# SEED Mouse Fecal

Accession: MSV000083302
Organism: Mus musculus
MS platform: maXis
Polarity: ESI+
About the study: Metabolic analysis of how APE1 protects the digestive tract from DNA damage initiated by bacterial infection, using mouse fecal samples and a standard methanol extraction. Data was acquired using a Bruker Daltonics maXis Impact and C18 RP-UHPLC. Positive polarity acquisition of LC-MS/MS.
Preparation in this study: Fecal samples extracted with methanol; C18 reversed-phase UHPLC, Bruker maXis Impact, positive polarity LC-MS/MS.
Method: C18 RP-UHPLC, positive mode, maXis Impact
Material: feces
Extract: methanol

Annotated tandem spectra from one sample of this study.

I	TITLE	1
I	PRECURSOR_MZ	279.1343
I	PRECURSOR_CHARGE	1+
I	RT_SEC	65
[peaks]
120.0812	100.0 "C8H10N+"
123.0807	53.2
136.0771	47.5
132.0661	30.6 "C5H10NO3+"
91.0554	21.9 "C7H7+"
165.0538	18.5
121.0844	15.6
137.0818	14.4
116.0721	13.7
86.0974	12.4 "C5H12N+"
END
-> Ion C14H19N2O4+, likely [M+H]+ of C14H18N2O4; structure open. Likely class: Carboxylic acids and derivatives.
Possible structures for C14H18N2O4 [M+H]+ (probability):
NC(Cc1ccccc1)C(=O)N1CC(O)CC1C(=O)O (0.08)
prolyltyrosine, O=C(O)C(Cc1ccc(O)cc1)NC(=O)C1CCCN1 (0.05)
not listed (0.87)

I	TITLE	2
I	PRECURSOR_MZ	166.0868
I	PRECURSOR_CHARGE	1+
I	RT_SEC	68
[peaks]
109.0530	100.0 "C6H7NO+•"
107.0499	54.9 "C7H7O+ (loss of C2H5NO)"
124.0755	34.6 "C7H10NO+ (loss of C2H2O)"
84.9600	8.5
110.0538	5.0
79.0546	4.9 "C6H7+ (loss of C3H5NO2)"
106.0676	4.7
120.0805	4.3 "C8H10N+ (loss of CH2O2)"
123.0779	4.1
161.0485	4.1
END
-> Ion C9H12NO2+, likely [M+H]+ of C9H11NO2; structure open.
Possible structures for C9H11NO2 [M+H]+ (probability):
N-(4-hydroxy-2-methylphenyl)acetamide, CC(=O)Nc1ccc(O)cc1C (0.21)
not listed (0.79)

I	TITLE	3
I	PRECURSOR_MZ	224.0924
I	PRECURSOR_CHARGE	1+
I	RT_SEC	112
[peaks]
107.0496	100.0 "C7H7O+"
151.0420	17.6
161.1087	12.5
123.0433	8.7
207.1136	8.5
123.0805	8.1
149.0585	7.5
108.0528	7.2
121.0645	6.4 "C8H9O+"
164.0696	6.4
END
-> Ion C11H14NO4+, likely [M+H]+ of C11H13NO4; structure open.

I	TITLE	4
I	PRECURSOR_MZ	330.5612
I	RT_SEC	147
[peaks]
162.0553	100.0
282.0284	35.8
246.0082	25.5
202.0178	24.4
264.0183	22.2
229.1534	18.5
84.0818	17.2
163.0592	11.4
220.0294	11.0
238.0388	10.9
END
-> No confident match or formula.

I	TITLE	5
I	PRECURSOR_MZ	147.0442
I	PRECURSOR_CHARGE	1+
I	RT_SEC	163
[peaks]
91.0545	100.0 "C7H7+ (loss of C2O2)"
119.0499	23.4 "C8H7O+ (loss of CO)"
65.0388	14.3 "C5H5+ (loss of C4H2O2)"
92.0572	7.2
128.0499	6.9
147.0434	6.4 "C9H7O2+ (precursor)"
129.0459	6.1
120.0527	4.4
84.0837	4.1
118.0404	3.4
END
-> The ion is C9H7O2+. Possibly formed in the source.

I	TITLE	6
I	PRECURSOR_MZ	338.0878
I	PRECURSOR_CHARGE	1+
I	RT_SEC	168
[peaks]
162.0553	100.0 "C9H8NO2+"
108.0452	20.9 "C6H6NO+"
297.1455	17.9
166.0502	16.3 "C8H8NO3+"
163.0593	9.0
126.0551	7.9 "C6H8NO2+"
138.0547	7.3 "C7H8NO2+"
113.0239	6.7 "C5H5O3+"
251.1395	6.1
122.0608	6.1 "C7H8NO+"
END
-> Ion C15H16NO8+, likely [M+H]+ of C15H15NO8; structure open.

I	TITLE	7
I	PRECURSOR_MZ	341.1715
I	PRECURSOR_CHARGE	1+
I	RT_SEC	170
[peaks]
166.0501	100.0 "C8H8NO3+"
108.0447	86.6 "C6H6NO+"
297.1451	85.2 "C14H21N2O5+ (loss of C2H4O)"
126.0553	54.8 "C6H8NO2+"
138.0553	54.1 "C7H8NO2+"
341.1716	38.3 "C16H25N2O6+ (precursor)"
86.0974	33.0 "C5H12N+"
122.0603	32.8 "C7H8NO+"
251.1412	31.9
298.1485	20.3
END
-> The ion is C16H25N2O6+. Possibly formed in the source.

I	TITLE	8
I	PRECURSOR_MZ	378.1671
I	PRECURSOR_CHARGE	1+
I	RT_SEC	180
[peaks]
185.0928	100.0 "C8H13N2O3+"
70.0655	51.9 "C4H8N+"
263.1388	34.5 "C14H19N2O3+"
136.0769	30.2 "C8H10NO+"
120.0812	28.6 "C8H10N+"
86.0969	28.2 "C5H12N+"
110.0703	27.3
116.0713	22.1 "C5H10NO2+"
200.0732	21.2
159.0926	18.6 "C10H11N2+"
END
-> Ion C18H24N3O6+, likely [M+H]+ of C18H23N3O6; structure open.
Possible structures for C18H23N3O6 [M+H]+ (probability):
Asp-Phe-Pro, NC(CC(=O)O)C(=O)NC(Cc1ccccc1)C(=O)N1CCCC1C(=O)O (0.11)
Asp-Pro-Phe, NC(CC(=O)O)C(=O)N1CCCC1C(=O)NC(Cc1ccccc1)C(=O)O (0.09)
not listed (0.80)

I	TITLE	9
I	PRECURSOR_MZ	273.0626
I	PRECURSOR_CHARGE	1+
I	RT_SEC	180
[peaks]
202.0619	100.0 "C10H8N3O2+ (loss of C2HNO2)"
228.0410	77.2 "C11H6N3O3+ (loss of CH3NO)"
135.0809	51.7
246.0510	46.5 "C11H8N3O4+ (loss of HCN)"
273.0622	32.1 "C12H9N4O4+ (precursor)"
163.0760	23.8
121.0647	14.6
93.0715	14.1
107.0496	12.7
117.0710	11.2 "C9H9+"
END
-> Ion C12H9N4O4+, likely [M+H]+ of C12H8N4O4; structure open.
Possible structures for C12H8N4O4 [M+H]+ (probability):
4-(2,6-dioxo-3,7-dihydropurin-8-yl)benzoic acid, O=C(O)c1ccc(-c2nc3[nH]c(=O)[nH]c(=O)c3[nH]2)cc1 (0.16)
10-methyl-2,4-dioxobenzo[g]pteridine-7-carboxylic acid, Cn1c2nc(=O)[nH]c(=O)c-2nc2cc(C(=O)O)ccc21 (0.15)
7-methyl-2,4-dioxo-1H-benzo[g]pteridine-8-carboxylic acid, Cc1cc2nc3c(=O)[nH]c(=O)[nH]c3nc2cc1C(=O)O (0.07)
not listed (0.62)

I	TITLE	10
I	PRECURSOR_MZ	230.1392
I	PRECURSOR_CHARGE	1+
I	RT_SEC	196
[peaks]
109.1016	100.0 "C8H13+"
81.0700	91.3 "C6H9+"
99.0808	54.9 "C6H11O+"
130.0668	13.6
166.1225	12.3 "C10H16NO+ (loss of CH2O2 + H2O)"
137.0964	9.7 "C9H13O+ (loss of C2H7NO3)"
67.0550	9.7 "C5H7+"
79.0550	8.1 "C6H7+"
107.0860	7.9 "C8H11+"
110.1058	7.8
END
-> The ion is C11H20NO4+.

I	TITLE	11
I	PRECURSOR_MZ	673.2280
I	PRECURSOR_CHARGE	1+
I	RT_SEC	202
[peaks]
313.1308	100.0
476.1927	58.4
591.2563	50.0 "C30H35N6O7+ (loss of H2O3S)"
279.1336	43.0
159.0909	38.3
285.1363	36.1
315.1441	35.3 "C15H23O7+"
395.1019	34.4
136.0759	30.9 "C8H10NO+"
284.0692	26.2
END
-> Ion C30H37N6O10S+, likely [M+H]+ of C30H36N6O10S; structure open.

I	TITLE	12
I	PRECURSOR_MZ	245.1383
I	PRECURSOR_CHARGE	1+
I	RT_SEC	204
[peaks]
107.0856	100.0 "C8H11+"
123.1177	73.4 "C9H15+"
163.1492	65.7
121.1014	60.8 "C9H13+"
81.0692	34.0 "C6H9+"
109.1016	32.2 "C8H13+"
91.0551	31.9 "C7H7+"
159.0925	25.4
130.0648	22.6
79.0541	22.2 "C6H7+"
END
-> The ion is C12H21O5+. Another ion of the same compound would help confirm this.
